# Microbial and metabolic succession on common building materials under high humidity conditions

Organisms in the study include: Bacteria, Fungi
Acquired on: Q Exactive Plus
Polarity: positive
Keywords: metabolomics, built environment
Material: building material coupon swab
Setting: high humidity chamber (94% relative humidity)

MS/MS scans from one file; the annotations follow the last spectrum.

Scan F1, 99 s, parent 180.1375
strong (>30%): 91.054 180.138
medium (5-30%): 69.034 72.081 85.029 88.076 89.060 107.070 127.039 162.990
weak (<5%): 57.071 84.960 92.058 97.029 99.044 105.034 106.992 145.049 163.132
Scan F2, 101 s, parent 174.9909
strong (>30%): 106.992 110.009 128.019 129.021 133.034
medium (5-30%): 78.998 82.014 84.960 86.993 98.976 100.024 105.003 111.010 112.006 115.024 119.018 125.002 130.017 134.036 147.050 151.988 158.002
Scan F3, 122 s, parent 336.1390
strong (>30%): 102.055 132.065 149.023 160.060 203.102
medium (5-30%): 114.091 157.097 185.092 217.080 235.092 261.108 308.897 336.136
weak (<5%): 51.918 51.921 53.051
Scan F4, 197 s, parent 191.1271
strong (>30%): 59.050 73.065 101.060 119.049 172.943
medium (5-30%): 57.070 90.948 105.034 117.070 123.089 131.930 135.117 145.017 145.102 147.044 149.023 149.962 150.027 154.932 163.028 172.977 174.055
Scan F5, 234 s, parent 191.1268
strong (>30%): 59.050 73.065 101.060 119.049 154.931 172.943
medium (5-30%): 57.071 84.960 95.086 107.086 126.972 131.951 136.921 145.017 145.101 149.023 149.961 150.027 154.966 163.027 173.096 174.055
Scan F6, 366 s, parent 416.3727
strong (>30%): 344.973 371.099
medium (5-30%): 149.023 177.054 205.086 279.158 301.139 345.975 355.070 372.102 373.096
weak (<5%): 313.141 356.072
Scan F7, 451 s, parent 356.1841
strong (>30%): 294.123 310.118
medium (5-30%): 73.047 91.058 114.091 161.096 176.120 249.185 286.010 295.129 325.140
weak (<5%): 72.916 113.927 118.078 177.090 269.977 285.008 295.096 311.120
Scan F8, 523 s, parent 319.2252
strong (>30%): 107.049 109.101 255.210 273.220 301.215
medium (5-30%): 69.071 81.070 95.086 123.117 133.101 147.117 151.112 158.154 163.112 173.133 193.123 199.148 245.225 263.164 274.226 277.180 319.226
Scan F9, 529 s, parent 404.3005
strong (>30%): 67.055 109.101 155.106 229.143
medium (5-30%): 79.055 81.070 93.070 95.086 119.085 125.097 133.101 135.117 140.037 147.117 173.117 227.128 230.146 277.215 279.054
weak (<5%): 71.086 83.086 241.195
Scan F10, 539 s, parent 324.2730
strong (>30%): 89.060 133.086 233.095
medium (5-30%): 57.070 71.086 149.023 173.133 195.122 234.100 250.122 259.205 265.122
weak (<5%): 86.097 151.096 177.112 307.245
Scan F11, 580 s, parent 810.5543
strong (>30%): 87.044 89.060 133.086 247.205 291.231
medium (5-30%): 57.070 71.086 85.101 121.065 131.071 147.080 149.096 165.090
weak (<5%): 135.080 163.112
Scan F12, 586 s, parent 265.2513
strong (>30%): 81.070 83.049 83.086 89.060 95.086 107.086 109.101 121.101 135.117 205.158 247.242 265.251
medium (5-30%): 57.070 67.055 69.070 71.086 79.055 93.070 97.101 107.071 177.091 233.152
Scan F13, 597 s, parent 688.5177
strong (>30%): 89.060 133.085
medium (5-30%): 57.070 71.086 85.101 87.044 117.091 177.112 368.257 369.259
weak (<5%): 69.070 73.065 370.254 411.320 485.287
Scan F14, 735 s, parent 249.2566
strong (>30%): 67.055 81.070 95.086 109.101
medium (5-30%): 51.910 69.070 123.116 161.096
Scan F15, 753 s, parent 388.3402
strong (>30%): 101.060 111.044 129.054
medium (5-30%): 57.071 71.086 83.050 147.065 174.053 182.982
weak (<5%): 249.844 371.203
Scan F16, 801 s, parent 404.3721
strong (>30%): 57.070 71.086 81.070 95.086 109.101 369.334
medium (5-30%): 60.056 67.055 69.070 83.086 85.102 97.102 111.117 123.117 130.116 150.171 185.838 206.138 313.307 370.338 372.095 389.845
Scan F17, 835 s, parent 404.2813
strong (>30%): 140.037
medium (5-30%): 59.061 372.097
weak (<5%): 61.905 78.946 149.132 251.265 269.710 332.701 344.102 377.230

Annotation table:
F1 (180.1375): The ion is C11H18NO+. Likely class: Benzene and substituted derivatives.
Annotated peaks: m/z 180.138 C11H18NO+ (precursor) | m/z 91.054 C7H7+ (loss of C4H11NO) | m/z 88.076 C4H10NO+ (loss of C7H8) | m/z 72.081 C4H10N+ | m/z 69.034 C4H5O+
F2 (174.9909): Unassigned.
F3 (336.1390): The ion is C12H22N3O8+.
Annotated peaks: m/z 336.136 C12H22N3O8+ (precursor) | m/z 261.108 C10H17N2O6+ (loss of C2H5NO2) | m/z 235.092 C8H15N2O6+ | m/z 203.102 C8H15N2O4+ | m/z 185.092 C8H13N2O3+ | m/z 160.060 C6H10NO4+ | m/z 157.097 C7H13N2O2+ | m/z 149.023 C8H5O3+ | m/z 132.065 C5H10NO3+ | m/z 114.091 C6H12NO+ | m/z 102.055 C4H8NO2+
F4 (191.1271): Likely formula C9H18O4 ([M+H]+, ion C9H19O4+).
Annotated peaks: m/z 101.060 C5H9O2+ (loss of C4H10O2) | m/z 73.065 C4H9O+ | m/z 59.050 C3H7O+ | m/z 57.070 C4H9+
F5 (191.1268): Likely formula C9H18O4 ([M+H]+, ion C9H19O4+).
Annotated peaks: m/z 107.086 C8H11+ (loss of CH8O4) | m/z 101.060 C5H9O2+ (loss of C4H10O2) | m/z 95.086 C7H11+ (loss of C2H8O4) | m/z 73.065 C4H9O+ | m/z 59.050 C3H7O+ | m/z 57.071 C4H9+
F6 (416.3727): No confident match or formula.
F7 (356.1841): The ion is C21H26NO4+.
Annotated peaks: m/z 310.118 C19H18O4+• | m/z 294.123 C19H18O3+• | m/z 161.096 C11H13O+ | m/z 114.091 C6H12NO+
F8 (319.2252): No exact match. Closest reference: 7-hydroxy-1,4a-dimethyl-9-oxo-7-propan-2-yl-2,3,4,4b,5,6,10,10a-octahydrophenanthrene-1-carboxylic acid, CC(C)C1(O)C=C2C(=O)CC3C(C)(C(=O)O)CCCC3(C)C2CC1 ([M+H-H2O]+ 317.2111), shifted by +2.0157 (+H2). That gives C20H31O3+. Treat the relationship as a lead only.
Annotated peaks: m/z 319.226 C20H31O3+ (precursor) | m/z 301.215 C20H29O2+ (loss of H2O) | m/z 277.180 C17H25O3+ (loss of C3H6) | m/z 273.220 C19H29O+ (loss of CH2O2) | m/z 263.164 C16H23O3+ (loss of C4H8) | m/z 255.210 C19H27+ (loss of CH2O2 + H2O) | m/z 199.148 C15H19+ | m/z 173.133 C13H17+ | m/z 163.112 C11H15O+ | m/z 151.112 C10H15O+ | m/z 147.117 C11H15+ | m/z 133.101 C10H13+ | m/z 123.117 C9H15+ | m/z 109.101 C8H13+ | m/z 107.049 C7H7O+ | m/z 95.086 C7H11+ | m/z 81.070 C6H9+
F9 (404.3005): Likely formula C21H38O6 ([M+NH4]+, ion C21H42NO6+).
Annotated peaks: m/z 277.215 C18H29O2+ | m/z 241.195 C18H25+ | m/z 229.143 C12H21O4+ | m/z 173.117 C9H17O3+ | m/z 155.106 C9H15O2+ | m/z 147.117 C11H15+ | m/z 135.117 C10H15+ | m/z 133.101 C10H13+ | m/z 125.097 C8H13O+ | m/z 119.085 C9H11+ | m/z 109.101 C8H13+ | m/z 95.086 C7H11+ | m/z 93.070 C7H9+ | m/z 83.086 C6H11+ | m/z 81.070 C6H9+ | m/z 79.055 C6H7+ | m/z 71.086 C5H11+ | m/z 67.055 C5H7+
F10 (324.2730): Likely formula C16H34O5 ([M+NH4]+, ion C16H38NO5+). Likely class: Organooxygen compounds.
Annotated peaks: m/z 195.122 C8H19O5+ | m/z 173.133 C13H17+ | m/z 133.086 C6H13O3+ | m/z 89.060 C4H9O2+ | m/z 71.086 C5H11+ | m/z 57.070 C4H9+
Candidates for C16H34O5 [M+NH4]+, with the chance of each: 0.41 CCCCCCCCOCCOCCOCCOCCO | 0.12 2-[2-[2-(2-octan-3-yloxyethoxy)ethoxy]ethoxy]ethanol, CCCCCC(CC)OCCOCCOCCOCCO | 0.04 2-[2-[2-(2-octan-2-yloxyethoxy)ethoxy]ethoxy]ethanol, CCCCCCC(C)OCCOCCOCCOCCO | 0.04 2-[2-[2-[2-(3-methylheptoxy)ethoxy]ethoxy]ethoxy]ethanol, CCCCC(C)CCOCCOCCOCCOCCO | 0.39 not listed
F11 (810.5543): Likely formula C41H76O14 ([M+NH4]+, ion C41H80NO14+).
Annotated peaks: m/z 291.231 C19H31O2+ | m/z 247.205 C17H27O+ | m/z 165.090 C10H13O2+ | m/z 149.096 C10H13O+ | m/z 147.080 C10H11O+ | m/z 135.080 C9H11O+ | m/z 133.086 C6H13O3+ | m/z 131.071 C6H11O3+ | m/z 121.065 C8H9O+ | m/z 89.060 C4H9O2+ | m/z 87.044 C4H7O2+ | m/z 85.101 C6H13+ | m/z 71.086 C5H11+ | m/z 57.070 C4H9+
Candidates for C41H76O14 [M+NH4]+, with the chance of each: 0.46 CCCCCCCCCc1ccc(OCCOCCOCCOCCOCCOCCOCCOCCOCCOCCOCCOCCOCCO)cc1 | 0.07 CCCCCCC(C)(C)c1ccc(OCCOCCOCCOCCOCCOCCOCCOCCOCCOCCOCCOCCOCCO)cc1 | 0.05 CCC(C)CCC(CC)c1ccc(OCCOCCOCCOCCOCCOCCOCCOCCOCCOCCOCCOCCOCCO)cc1 | 0.04 CCCCCC(C)(CC)c1ccc(OCCOCCOCCOCCOCCOCCOCCOCCOCCOCCOCCOCCOCCO)cc1 | 0.38 not listed
F12 (265.2513): The ion is C18H33O+.
Annotated peaks: m/z 265.251 C18H33O+ (precursor) | m/z 247.242 C18H31+ (loss of H2O) | m/z 135.117 C10H15+ | m/z 121.101 C9H13+ | m/z 109.101 C8H13+ | m/z 107.086 C8H11+ | m/z 97.101 C7H13+ | m/z 95.086 C7H11+ | m/z 93.070 C7H9+ | m/z 83.086 C6H11+ | m/z 83.049 C5H7O+ | m/z 81.070 C6H9+ | m/z 79.055 C6H7+ | m/z 71.086 C5H11+ | m/z 69.070 C5H9+ | m/z 67.055 C5H7+ | m/z 57.070 C4H9+
F13 (688.5177): The ion is C34H74NO12+.
Annotated peaks: m/z 369.259 C28H33+ | m/z 368.257 C24H34NO2+ | m/z 177.112 C8H17O4+ | m/z 133.085 C6H13O3+ | m/z 117.091 C6H13O2+ | m/z 89.060 C4H9O2+ | m/z 87.044 C4H7O2+ | m/z 85.101 C6H13+ | m/z 73.065 C4H9O+ | m/z 71.086 C5H11+ | m/z 69.070 C5H9+ | m/z 57.070 C4H9+
F14 (249.2566): The ion is C18H33+.
Annotated peaks: m/z 123.116 C9H15+ | m/z 109.101 C8H13+ | m/z 95.086 C7H11+ | m/z 81.070 C6H9+ | m/z 69.070 C5H9+ | m/z 67.055 C5H7+
F15 (388.3402): The ion is C22H46NO4+.
Annotated peaks: m/z 147.065 C6H11O4+ | m/z 129.054 C6H9O3+ | m/z 111.044 C6H7O2+ | m/z 101.060 C5H9O2+ | m/z 83.050 C5H7O+ | m/z 71.086 C5H11+ | m/z 57.071 C4H9+
F16 (404.3721): Tentative: MG 20:0 (C23H46O4, [M+NH4]+). The spectrum gives chain length, not branching or attachment site.
Annotated peaks: m/z 369.334 C23H45O3+ (loss of H2O + NH3) | m/z 123.117 C9H15+ | m/z 109.101 C8H13+ | m/z 97.102 C7H13+ | m/z 95.086 C7H11+ | m/z 85.102 C6H13+ | m/z 83.086 C6H11+ | m/z 81.070 C6H9+ | m/z 71.086 C5H11+
F17 (404.2813): Likely formula C21H41NO4S ([M+H]+, ion C21H42NO4S+).
Annotated peaks: m/z 140.037 C3H10NO3S+
Candidates for C21H41NO4S [M+H]+, with the chance of each: 0.55 2-[methyl-[(Z)-octadec-9-enoyl]amino]ethanesulfonic acid, CCCCCCCCC=CCCCCCCCC(=O)N(C)CCS(=O)(=O)O | 0.45 not listed
